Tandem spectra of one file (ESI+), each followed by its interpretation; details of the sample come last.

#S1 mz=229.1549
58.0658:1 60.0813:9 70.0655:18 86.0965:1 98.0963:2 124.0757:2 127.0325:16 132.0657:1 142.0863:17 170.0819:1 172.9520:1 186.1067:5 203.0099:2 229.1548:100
Composition C11H21N2O3+; not identified further. Likely class: Carboxylic acids and derivatives. (p = 0.99). RT 23 s.
Peak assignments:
- 58.0658: C3H8N+
- 60.0813: C3H10N+
- 70.0655: C4H8N+
- 86.0965: C5H12N+
- 98.0963: C6H12N+
- 124.0757: C7H10NO+
- 132.0657: C5H10NO3+ loss of C6H11N
- 142.0863: C7H12NO2+ loss of C4H9NO
- 170.0819: C8H12NO3+ loss of C3H9N
- 229.1548: precursor
Candidates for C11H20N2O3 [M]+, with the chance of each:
- Tmap, CC(C(=O)N1CCCC1C(=O)[O-])[N+](C)(C)C (0.30)
- other (0.70)

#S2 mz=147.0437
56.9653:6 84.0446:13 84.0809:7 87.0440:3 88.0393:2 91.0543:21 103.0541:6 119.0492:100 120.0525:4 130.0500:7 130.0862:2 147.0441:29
Composition C9H7O2+; not identified further. (p = 1.00). RT 27 s.
Peak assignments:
- 91.0543: C7H7+ loss of C2O2
- 103.0541: C8H7+ loss of CO2
- 119.0492: C8H7O+ loss of CO
- 147.0441: precursor

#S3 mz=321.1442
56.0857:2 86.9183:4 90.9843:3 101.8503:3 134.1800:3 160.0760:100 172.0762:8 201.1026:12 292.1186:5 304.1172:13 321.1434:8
Best ion formula, uncertain: C16H21N2O5+. Another ion of the same compound would help confirm this. (p = 0.89). RT 30 s.
Peak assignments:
- 160.0760: C10H10NO+
- 172.0762: C11H10NO+
- 201.1026: C12H13N2O+
- 292.1186: C15H18NO5+ loss of CH3N
- 304.1172: C16H18NO5+ loss of NH3
- 321.1434: precursor

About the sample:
Organism or sample type: Mus musculus
MS platform: Q Exactive
Sample metadata: method: C18 reverse phase, positive mode, Q Exactive; social defeat: no (home cage control); latitude and longitude as deposited: 40.10 N, 107.25 W; strain: C57BL/6N; time: day 64; treatment: heat-killed Mycobacterium vaccae immunization; material: blood plasma; setting: normal light:dark cycle
Dataset: ONR Primary - plasma
